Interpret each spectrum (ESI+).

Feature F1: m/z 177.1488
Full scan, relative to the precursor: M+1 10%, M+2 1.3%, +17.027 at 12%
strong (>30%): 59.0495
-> Ion C9H21O3+, likely [M+H]+ of C9H20O3; structure open. Retention 1.0 min. CE 30.
Peak assignments: 59.0495 = C3H7O+

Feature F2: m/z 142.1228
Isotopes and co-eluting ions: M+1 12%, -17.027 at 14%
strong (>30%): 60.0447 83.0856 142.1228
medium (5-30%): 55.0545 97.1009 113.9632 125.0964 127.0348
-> Ion formula C8H16NO+; adduct and structure open. Possibly formed in the source. Retention 1.1 min. CE 30.
Peak assignments: 142.1228 = C8H16NO+ precursor; 125.0964 = C8H13O+ (NH3 lost); 97.1009 = C7H13+ (CH3NO lost); 83.0856 = C6H11+ (C2H5NO lost); 60.0447 = C2H6NO+ (C6H10 lost); 55.0545 = C4H7+ (C4H9NO lost)

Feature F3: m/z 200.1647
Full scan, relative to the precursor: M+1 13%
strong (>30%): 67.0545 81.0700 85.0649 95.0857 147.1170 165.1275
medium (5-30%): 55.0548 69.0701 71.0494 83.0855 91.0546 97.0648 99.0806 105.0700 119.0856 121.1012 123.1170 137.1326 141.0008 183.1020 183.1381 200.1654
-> Ion formula C11H22NO2+; adduct and structure open. Retention 1.1 min. CE 30.
Peak assignments: 200.1654 = C11H22NO2+ precursor; 183.1381 = C11H19O2+ (NH3 lost); 165.1275 = C11H17O+ (H2O + NH3 lost); 147.1170 = C11H15+ (2 H2O + NH3 lost); 137.1326 = C10H17+ (CH5NO2 lost); 123.1170 = C9H15+ (C2H7NO2 lost); 121.1012 = C9H13+ (C2H9NO2 lost); 119.0856 = C9H11+ (C2H11NO2 lost); 105.0700 = C8H9+ (C3H13NO2 lost); 99.0806 = C6H11O+; 97.0648 = C6H9O+; 95.0857 = C7H11+; 91.0546 = C7H7+; 85.0649 = C5H9O+; 83.0855 = C6H11+; 81.0700 = C6H9+; 71.0494 = C4H7O+; 69.0701 = C5H9+; 67.0545 = C5H7+; 55.0548 = C4H7+

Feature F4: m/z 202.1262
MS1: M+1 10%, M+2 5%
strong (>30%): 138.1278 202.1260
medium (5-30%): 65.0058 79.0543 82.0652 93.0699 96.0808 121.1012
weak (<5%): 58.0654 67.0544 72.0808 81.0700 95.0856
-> Neutral formula C10H19NOS ([M+H]+); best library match 9-methanesulfinylnonanenitrile, SMILES CS(=O)CCCCCCCCC#N. Retention 1.1 min. CE 30.
Peak assignments: 202.1260 = C10H20NOS+ precursor; 138.1278 = C9H16N+ (*CCCCCCCCC#N); 121.1012 = C9H13+ (CH7NOS lost); 96.0808 = C6H10N+ (*CCCCCC#N); 95.0856 = C7H11+; 93.0699 = C7H9+; 82.0652 = C5H8N+ (*CCCCC#N); 81.0700 = C6H9+; 79.0543 = C6H7+

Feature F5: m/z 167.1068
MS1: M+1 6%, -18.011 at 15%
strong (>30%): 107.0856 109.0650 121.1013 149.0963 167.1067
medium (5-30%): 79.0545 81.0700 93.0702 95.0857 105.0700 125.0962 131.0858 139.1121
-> Ion formula C10H15O2+; adduct and structure open. Possibly formed in the source. Retention 1.0 min. CE 30.
Peak assignments: 167.1067 = C10H15O2+ precursor; 149.0963 = C10H13O+ (H2O lost); 139.1121 = C9H15O+ (CO lost); 131.0858 = C10H11+ (2 H2O lost); 125.0962 = C8H13O+ (C2H2O lost); 121.1013 = C9H13+ (CH2O2 lost); 109.0650 = C7H9O+ (C3H6O lost); 107.0856 = C8H11+ (C2H4O2 lost); 105.0700 = C8H9+ (C2H6O2 lost); 95.0857 = C7H11+ (C3H4O2 lost); 93.0702 = C7H9+ (C3H6O2 lost); 81.0700 = C6H9+ (C4H6O2 lost); 79.0545 = C6H7+ (C4H8O2 lost)

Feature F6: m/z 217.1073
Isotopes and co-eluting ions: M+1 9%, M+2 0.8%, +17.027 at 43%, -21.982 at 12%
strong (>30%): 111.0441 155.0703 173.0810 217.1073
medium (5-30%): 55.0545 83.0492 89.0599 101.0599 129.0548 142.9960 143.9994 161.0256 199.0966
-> Ion formula C10H17O5+; adduct and structure open. Retention 1.0 min. CE 30.
Peak assignments: 217.1073 = C10H17O5+ precursor; 199.0966 = C10H15O4+ (H2O lost); 173.0810 = C8H13O4+ (C2H4O lost); 155.0703 = C8H11O3+ (C2H6O2 lost); 129.0548 = C6H9O3+ (C4H8O2 lost); 111.0441 = C6H7O2+; 101.0599 = C5H9O2+; 89.0599 = C4H9O2+; 83.0492 = C5H7O+; 55.0545 = C4H7+

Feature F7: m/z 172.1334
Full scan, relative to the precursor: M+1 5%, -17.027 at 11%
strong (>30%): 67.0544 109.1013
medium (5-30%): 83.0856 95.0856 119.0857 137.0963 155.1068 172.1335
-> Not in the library, but it fragments like FA 9:2 offset by +17.0265 = +H3N. That gives C9H18NO2+. Suggests ammonia added, most simply the ammonium adduct of the same compound. The link is tentative. Retention 1.1 min. CE 30.
Peak assignments: 172.1335 = C9H18NO2+ precursor; 155.1068 = C9H15O2+ (NH3 lost); 137.0963 = C9H13O+ (H2O + NH3 lost); 119.0857 = C9H11+ (2 H2O + NH3 lost); 109.1013 = C8H13+ (CH5NO2 lost); 95.0856 = C7H11+ (C2H7NO2 lost); 83.0856 = C6H11+ (C3H7NO2 lost); 67.0544 = C5H7+

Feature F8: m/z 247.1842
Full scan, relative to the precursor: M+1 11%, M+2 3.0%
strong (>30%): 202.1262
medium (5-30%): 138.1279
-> Ion formula C12H27N2OS+; adduct and structure open. Retention 1.1 min. CE 30.
Peak assignments: 202.1262 = C10H20NOS+ (C2H7N lost); 138.1279 = C9H16N+

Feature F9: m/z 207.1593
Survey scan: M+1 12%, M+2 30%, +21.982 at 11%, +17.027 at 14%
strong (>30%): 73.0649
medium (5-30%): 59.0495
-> Ion C10H23O4+, likely [M+H]+ of C10H22O4; structure open. Class: Organooxygen compounds. Retention 1.0 min. CE 30.
Peak assignments: 73.0649 = C4H9O+; 59.0495 = C3H7O+
Candidates for C10H22O4 [M+H]+, with the chance of each: COCC(C)OCC(C)OCC(C)O 0.44; 2-[2-(2-methoxypropoxy)propoxy]propan-1-ol, COC(C)COC(C)COC(C)CO 0.04; other 0.52

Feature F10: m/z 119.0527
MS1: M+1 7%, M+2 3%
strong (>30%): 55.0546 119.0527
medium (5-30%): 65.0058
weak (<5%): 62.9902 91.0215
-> Ion formula C5H11OS+; adduct and structure open. Possibly formed in the source. Retention 1.1 min. CE 30.
Peak assignments: 119.0527 = C5H11OS+ precursor; 91.0215 = C3H7OS+ (C2H4 lost); 65.0058 = CH5OS+ (C4H6 lost); 62.9902 = CH3OS+ (C4H8 lost); 55.0546 = C4H7+ (CH4OS lost)

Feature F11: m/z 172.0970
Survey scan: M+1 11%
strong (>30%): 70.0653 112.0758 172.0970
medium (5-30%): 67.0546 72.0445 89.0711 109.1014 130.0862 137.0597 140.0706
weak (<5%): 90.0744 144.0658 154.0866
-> Ion formula C8H14NO3+; adduct and structure open. Retention 1.1 min. CE 30.
Peak assignments: 172.0970 = C8H14NO3+ precursor; 154.0866 = C8H12NO2+ (H2O lost); 144.0658 = C6H10NO3+ (C2H4 lost); 140.0706 = C7H10NO2+ (CH4O lost); 137.0597 = C8H9O2+ (H2O + NH3 lost); 130.0862 = C6H12NO2+ (C2H2O lost); 112.0758 = C6H10NO+ (C2H4O2 lost); 72.0445 = C3H6NO+; 70.0653 = C4H8N+; 67.0546 = C5H7+

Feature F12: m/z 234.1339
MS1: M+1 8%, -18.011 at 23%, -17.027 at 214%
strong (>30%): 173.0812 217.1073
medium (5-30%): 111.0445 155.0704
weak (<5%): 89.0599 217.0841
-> Ion formula C10H20NO5+; adduct and structure open. Retention 1.0 min. CE 30.
Peak assignments: 217.1073 = C10H17O5+ (NH3 lost); 173.0812 = C8H13O4+ (C2H7NO lost); 155.0704 = C8H11O3+ (C2H9NO2 lost); 111.0445 = C6H7O2+; 89.0599 = C4H9O2+

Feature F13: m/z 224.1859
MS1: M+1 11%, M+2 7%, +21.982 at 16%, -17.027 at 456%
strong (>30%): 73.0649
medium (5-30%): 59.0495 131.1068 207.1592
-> Ion C10H26NO4+, likely [M+NH4]+ of C10H22O4; structure open. Retention 1.0 min. CE 30.
Peak assignments: 207.1592 = C10H23O4+ (NH3 lost); 131.1068 = C7H15O2+ (C3H11NO2 lost); 73.0649 = C4H9O+; 59.0495 = C3H7O+
Candidates for C10H22O4 [M+NH4]+, with the chance of each: COCC(C)OCC(C)OCC(C)O 0.25; other 0.75

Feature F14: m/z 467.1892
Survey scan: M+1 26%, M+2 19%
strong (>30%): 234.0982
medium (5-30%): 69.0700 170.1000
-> Not annotated. Retention 1.0 min. CE 30.

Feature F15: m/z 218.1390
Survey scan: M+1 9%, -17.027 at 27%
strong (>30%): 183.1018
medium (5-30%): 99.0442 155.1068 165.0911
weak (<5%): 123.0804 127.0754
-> Ion formula C10H20NO4+; adduct and structure open. Retention 1.1 min. CE 30.
Peak assignments: 183.1018 = C10H15O3+ (H2O + NH3 lost); 165.0911 = C10H13O2+ (2 H2O + NH3 lost); 155.1068 = C9H15O2+ (CH5NO2 lost); 127.0754 = C7H11O2+ (C3H9NO2 lost); 123.0804 = C8H11O+ (C2H9NO3 lost); 99.0442 = C5H7O2+

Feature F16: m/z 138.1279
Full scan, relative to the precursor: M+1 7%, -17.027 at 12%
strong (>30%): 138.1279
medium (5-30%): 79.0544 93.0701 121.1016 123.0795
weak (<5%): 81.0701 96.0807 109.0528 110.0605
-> Ion formula C9H16N+; adduct and structure open. Possibly formed in the source. Retention 1.1 min. CE 30.
Peak assignments: 138.1279 = C9H16N+ precursor; 121.1016 = C9H13+ (NH3 lost); 96.0807 = C6H10N+ (C3H6 lost); 93.0701 = C7H9+ (C2H7N lost); 81.0701 = C6H9+ (C3H7N lost); 79.0544 = C6H7+ (C3H9N lost)

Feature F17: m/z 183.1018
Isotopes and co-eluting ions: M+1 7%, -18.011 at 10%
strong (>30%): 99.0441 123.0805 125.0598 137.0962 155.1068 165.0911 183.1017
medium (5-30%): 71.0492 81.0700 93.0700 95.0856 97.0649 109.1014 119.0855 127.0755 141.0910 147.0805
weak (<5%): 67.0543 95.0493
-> Ion formula C10H15O3+; adduct and structure open. Possibly formed in the source. Retention 1.1 min. CE 30.
Peak assignments: 183.1017 = C10H15O3+ precursor; 165.0911 = C10H13O2+ (H2O lost); 155.1068 = C9H15O2+ (CO lost); 147.0805 = C10H11O+ (2 H2O lost); 141.0910 = C8H13O2+ (C2H2O lost); 137.0962 = C9H13O+ (CH2O2 lost); 127.0755 = C7H11O2+ (C3H4O lost); 125.0598 = C7H9O2+ (C3H6O lost); 123.0805 = C8H11O+ (C2H4O2 lost); 119.0855 = C9H11+ (CH2O2 + H2O lost); 109.1014 = C8H13+ (C2H2O3 lost); 99.0441 = C5H7O2+ (C5H8O lost); 97.0649 = C6H9O+ (C4H6O2 lost); 95.0856 = C7H11+ (C3H4O3 lost); 95.0493 = C6H7O+ (C4H8O2 lost); 93.0700 = C7H9+ (C3H6O3 lost); 81.0700 = C6H9+; 71.0492 = C4H7O+; 67.0543 = C5H7+

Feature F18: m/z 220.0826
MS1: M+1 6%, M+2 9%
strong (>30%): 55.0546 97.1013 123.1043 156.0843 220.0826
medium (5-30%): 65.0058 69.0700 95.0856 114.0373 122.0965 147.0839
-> [M+H]+ of 7-Methylsulfinylheptyl isothiocyanate (C9H17NOS2); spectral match. C(CCCCCCS(C)=O)N=C=S. Retention 1.0 min. CE 30.
Peak assignments: 220.0826 = C9H18NOS2+ precursor; 156.0843 = C8H14NS+ (*CCCCCCCN=C=S); 147.0839 = C7H15OS+ (*CCCCCCS(C)=O); 122.0965 = C8H12N+ (CH6OS2 lost); 114.0373 = C5H8NS+ (*CCCCN=C=S); 97.1013 = C7H13+; 95.0856 = C7H11+; 69.0700 = C5H9+; 65.0058 = CH5OS+; 55.0546 = C4H7+

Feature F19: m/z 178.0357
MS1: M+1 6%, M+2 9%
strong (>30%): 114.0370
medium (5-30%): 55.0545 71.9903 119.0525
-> [M+H]+ of sulforaphane (C6H11NOS2); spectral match. CS(=O)CCCCN=C=S. Retention 1.1 min. CE 30.
Peak assignments: 119.0525 = C5H11OS+ (*CCCCS(C)=O); 114.0370 = C5H8NS+ (*CCCCN=C=S); 71.9903 = C2H2NS+; 55.0545 = C4H7+

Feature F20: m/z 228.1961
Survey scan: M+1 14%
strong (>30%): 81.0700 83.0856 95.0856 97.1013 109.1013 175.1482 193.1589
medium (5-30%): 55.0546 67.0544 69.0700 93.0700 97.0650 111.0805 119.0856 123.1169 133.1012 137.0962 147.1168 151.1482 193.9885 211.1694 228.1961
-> Ion formula C13H26NO2+; adduct and structure open. Class: Fatty Acyls. Retention 1.0 min. CE 30.
Peak assignments: 228.1961 = C13H26NO2+ precursor; 211.1694 = C13H23O2+ (NH3 lost); 193.1589 = C13H21O+ (H2O + NH3 lost); 175.1482 = C13H19+ (2 H2O + NH3 lost); 151.1482 = C11H19+ (C2H7NO2 lost); 147.1168 = C11H15+ (C2H11NO2 lost); 133.1012 = C10H13+ (C3H13NO2 lost); 123.1169 = C9H15+; 119.0856 = C9H11+; 111.0805 = C7H11O+; 109.1013 = C8H13+; 97.1013 = C7H13+; 97.0650 = C6H9O+; 95.0856 = C7H11+; 93.0700 = C7H9+; 83.0856 = C6H11+; 81.0700 = C6H9+; 69.0700 = C5H9+; 67.0544 = C5H7+; 55.0546 = C4H7+

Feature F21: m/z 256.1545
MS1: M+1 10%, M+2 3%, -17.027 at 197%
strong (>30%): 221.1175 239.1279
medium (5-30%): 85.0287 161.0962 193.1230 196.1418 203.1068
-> Ion formula C13H22NO4+; adduct and structure open. Retention 1.1 min. CE 30.
Peak assignments: 239.1279 = C13H19O4+ (NH3 lost); 221.1175 = C13H17O3+ (H2O + NH3 lost); 203.1068 = C13H15O2+ (2 H2O + NH3 lost); 193.1230 = C12H17O2+ (CH5NO2 lost); 161.0962 = C11H13O+ (C2H9NO3 lost); 85.0287 = C4H5O2+

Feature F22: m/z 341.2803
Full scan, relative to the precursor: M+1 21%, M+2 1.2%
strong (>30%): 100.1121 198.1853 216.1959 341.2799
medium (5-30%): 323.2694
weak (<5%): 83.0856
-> Neutral formula C19H36N2O3 ([M+H]+); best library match CUDA (internal standard), SMILES O=C(O)CCCCCCCCCCCN=C(O)NC1CCCCC1. Branching and double-bond position are not determined by this spectrum. Retention 1.1 min. CE 30.
Peak assignments: 341.2799 = C19H37N2O3+ precursor; 323.2694 = C19H35N2O2+ (H2O lost); 216.1959 = C12H26NO2+; 198.1853 = C12H24NO+; 100.1121 = C6H14N+; 83.0856 = C6H11+

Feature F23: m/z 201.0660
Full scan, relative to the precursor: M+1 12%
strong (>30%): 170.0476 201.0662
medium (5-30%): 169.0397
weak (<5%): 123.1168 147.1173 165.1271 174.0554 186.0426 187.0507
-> Ion formula C11H9N2O2+; adduct and structure open. Retention 1.0 min. CE 30.
Peak assignments: 201.0662 = C11H9N2O2+ precursor; 187.0507 = C10H7N2O2+ (CH2 lost); 174.0554 = C10H8NO2+ (HCN lost); 170.0476 = C10H6N2O+•
Candidates for C11H8N2O2 [M+H]+, with the chance of each: COn1cc(C#N)c(=O)c2ccccc21 (in silico) 0.15; 2-methoxy-1-oxoisoquinoline-3-carbonitrile, COn1c(C#N)cc2ccccc2c1=O 0.07; 2-(2-methoxy-3-oxoisoindol-1-ylidene)acetonitrile, CON1C(=O)c2ccccc2C1=CC#N 0.03; other 0.75

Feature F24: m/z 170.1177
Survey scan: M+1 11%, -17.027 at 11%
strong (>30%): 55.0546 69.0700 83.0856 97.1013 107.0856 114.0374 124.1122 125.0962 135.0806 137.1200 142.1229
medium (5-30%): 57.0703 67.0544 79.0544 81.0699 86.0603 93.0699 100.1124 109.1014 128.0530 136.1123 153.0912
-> Ion formula C9H16NO2+; adduct and structure open. Retention 1.0 min. CE 30.
Peak assignments: 153.0912 = C9H13O2+ (NH3 lost); 142.1229 = C8H16NO+ (CO lost); 135.0806 = C9H11O+ (H2O + NH3 lost); 125.0962 = C8H13O+ (CH3NO lost); 124.1122 = C8H14N+ (CH2O2 lost); 109.1014 = C8H13+ (CH3NO2 lost); 107.0856 = C8H11+ (CH5NO2 lost); 100.1124 = C6H14N+ (C3H2O2 lost); 97.1013 = C7H13+ (C2H3NO2 lost); 93.0699 = C7H9+ (C2H7NO2 lost); 86.0603 = C4H8NO+ (C5H8O lost); 83.0856 = C6H11+ (C3H5NO2 lost); 81.0699 = C6H9+ (C3H7NO2 lost); 79.0544 = C6H7+ (C3H9NO2 lost); 69.0700 = C5H9+; 67.0544 = C5H7+; 57.0703 = C4H9+; 55.0546 = C4H7+

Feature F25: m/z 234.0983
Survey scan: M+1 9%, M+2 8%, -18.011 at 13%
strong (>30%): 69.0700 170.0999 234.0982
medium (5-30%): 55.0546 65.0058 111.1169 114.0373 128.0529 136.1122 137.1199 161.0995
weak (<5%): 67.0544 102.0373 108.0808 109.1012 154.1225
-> Ion formula C10H20NOS2+; adduct and structure open. Retention 1.0 min. CE 30.
Peak assignments: 234.0982 = C10H20NOS2+ precursor; 170.0999 = C9H16NS+ (CH4OS lost); 161.0995 = C8H17OS+ (C2H3NS lost); 154.1225 = C9H16NO+ (CH4S2 lost); 136.1122 = C9H14N+ (CH6OS2 lost); 128.0529 = C6H10NS+; 114.0373 = C5H8NS+; 111.1169 = C8H15+; 109.1012 = C8H13+; 108.0808 = C7H10N+; 102.0373 = C4H8NS+; 69.0700 = C5H9+; 67.0544 = C5H7+; 65.0058 = CH5OS+; 55.0546 = C4H7+

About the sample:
Organism: Arabidopsis thaliana
MS platform: Thermo Q Exactive HF hybrid Orbitrap
Method: HILIC amide, positive mode
Material: plant tissue
Data set: Arabidopsis Nit1 knockout metabolomics
